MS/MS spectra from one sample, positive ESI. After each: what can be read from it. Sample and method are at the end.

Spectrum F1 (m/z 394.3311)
312.2226:37 307.0646:39 258.8623:38 195.1232:177 158.9645:59 133.0864:107 132.1022:797[C6H14NO2+] 109.1013:42[C8H13+] 95.0857:45[C7H11+] 91.8882:49 90.9768:121 89.0596:246 87.1000:57 86.0965:999[C5H12N+] 81.0702:71[C6H9+] 66.0346:31 59.0393:35 56.9230:37
Annotation: Ion C24H44NO3+, likely [M+H]+ of C24H43NO3; structure open. Estimated probability 0.93. tR 6.6 min.

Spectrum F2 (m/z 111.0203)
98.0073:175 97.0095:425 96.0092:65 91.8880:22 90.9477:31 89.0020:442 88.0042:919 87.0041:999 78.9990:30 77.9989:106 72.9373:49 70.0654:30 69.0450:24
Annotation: Unknown. tR 6.1 min.

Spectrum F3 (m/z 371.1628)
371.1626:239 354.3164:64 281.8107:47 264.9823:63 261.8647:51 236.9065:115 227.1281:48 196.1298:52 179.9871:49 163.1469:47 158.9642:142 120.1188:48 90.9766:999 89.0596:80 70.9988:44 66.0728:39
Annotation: No annotation. tR 6.0 min.

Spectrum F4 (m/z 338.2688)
338.2685:200[C20H36NO3+ precursor] 321.2597:336 320.2585:999[C20H34NO2+ loss of H2O] 240.1963:153[C14H26NO2+ loss of C6H10O] 222.1847:180[C14H24NO+] 184.0618:98 179.1061:97[C11H15O2+] 170.1238:102 161.1323:129[C12H17+] 117.9881:93 109.9840:107 104.0093:101 99.0804:109[C6H11O+] 95.9253:105 95.0855:283[C7H11+] 90.0237:95 84.0903:97 81.0700:235[C6H9+] 71.0858:265[C5H11+] 66.9987:108 62.0605:554[C2H8NO+] 60.0449:93[C2H6NO+]
Annotation: Composition C20H36NO3+; not identified further. Estimated probability 0.99. tR 4.8 min.

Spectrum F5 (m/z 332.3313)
332.3309:999[C23H42N+ precursor] 305.2812:37 279.2305:52 246.1475:43 241.2718:53 240.2685:250[C16H34N+ loss of C7H8] 202.1166:40 150.0632:82 149.0597:588 147.8911:40 134.0195:40 128.9536:195 109.0650:56 105.0336:46 97.0648:73 96.0029:38 95.0856:59[C7H11+] 92.0578:46 91.0542:618[C7H7+] 85.0649:43 70.0991:36 58.0656:256[C3H8N+]
Annotation: Composition C23H42N+; not identified further. Estimated probability 1.00. tR 5.4 min.

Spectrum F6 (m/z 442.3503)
442.3530:291[C25H48NO5+ precursor] 363.9780:65 313.1425:53 256.2091:57 239.1124:65 213.1841:50 205.0600:61 150.8309:60 113.1423:50 95.0858:79[C7H11+] 90.9766:117 89.0596:67 86.0318:64 85.0285:999[C4H5O2+] 83.0856:62[C6H11+] 81.0700:101[C6H9+] 69.0702:51[C5H9+] 65.9121:43 65.0047:42 60.0812:95[C3H10N+]
Annotation: Composition C25H48NO5+; not identified further. Estimated probability 0.98. tR 5.0 min.

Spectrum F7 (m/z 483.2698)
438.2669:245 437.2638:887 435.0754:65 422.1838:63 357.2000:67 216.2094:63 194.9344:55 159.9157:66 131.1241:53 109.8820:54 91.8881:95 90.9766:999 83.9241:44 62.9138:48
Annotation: Unassigned. tR 4.9 min.

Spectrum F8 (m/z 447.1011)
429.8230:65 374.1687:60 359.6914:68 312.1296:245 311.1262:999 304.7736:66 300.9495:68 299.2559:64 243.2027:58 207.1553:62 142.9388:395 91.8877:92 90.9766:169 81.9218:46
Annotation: Unassigned. tR 5.2 min.

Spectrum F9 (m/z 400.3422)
400.3423:431[C23H46NO4+ precursor] 341.2671:64 317.8612:35 288.1736:31 239.2366:32 179.9339:33 153.0910:36 128.9537:170 111.9493:25 111.0442:34 109.1012:31 94.0624:26 85.1010:29 85.0285:999[C4H5O2+] 71.0858:28 68.9993:24 60.0812:81[C3H10N+] 59.0890:29 58.0740:23 57.0703:48[C4H9+]
Annotation: CAR 16:0, C23H45NO4, [M+H]+; acylcarnitine by its class-specific fragments. tR 5.3 min.

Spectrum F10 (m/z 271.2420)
271.2419:999[C20H31+ precursor] 215.1796:167[C16H23+ loss of C4H8] 201.1640:82[C15H21+ loss of C5H10] 177.1638:74[C13H21+ loss of C7H10] 175.1481:148[C13H19+ loss of C7H12] 163.1479:131[C12H19+] 161.1324:221[C12H17+] 159.1168:101[C12H15+] 149.1327:158[C11H17+] 147.1171:110[C11H15+] 145.1011:71[C11H13+] 135.1169:98[C10H15+] 133.1015:92[C10H13+] 123.1169:152[C9H15+] 121.1013:189[C9H13+] 119.0857:162[C9H11+] 109.1013:180[C8H13+] 107.0856:147[C8H11+] 95.0855:275[C7H11+] 90.9766:245 83.0856:78[C6H11+] 81.0700:170[C6H9+]
Annotation: Composition C20H31+; not identified further. Estimated probability 1.00. tR 5.5 min.

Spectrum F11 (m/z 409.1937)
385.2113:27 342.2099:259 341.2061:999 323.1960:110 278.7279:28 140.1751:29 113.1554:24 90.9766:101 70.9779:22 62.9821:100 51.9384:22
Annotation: Unassigned. tR 5.4 min.

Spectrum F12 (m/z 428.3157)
379.1856:32 335.0346:33 241.9775:29 225.7770:26 208.7778:29 185.1408:28 184.8890:28 167.0896:132 166.0864:788[C9H12NO2+] 121.1013:35[C9H13+] 121.0842:65 120.0810:999[C8H10N+] 113.0599:34 109.1012:30[C8H13+] 97.0156:29 95.0856:56[C7H11+] 91.8885:28 90.9766:54 81.0701:50[C6H9+] 61.9266:25
Annotation: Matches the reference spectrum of FA 18:2 amide of phenylalanine: C27H41NO3, ion [M+H]+. tR 6.6 min.

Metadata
Sample origin: Homo sapiens
Acquired on: Q Exactive
This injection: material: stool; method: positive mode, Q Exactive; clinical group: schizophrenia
Title: Schizophrenia and aging study
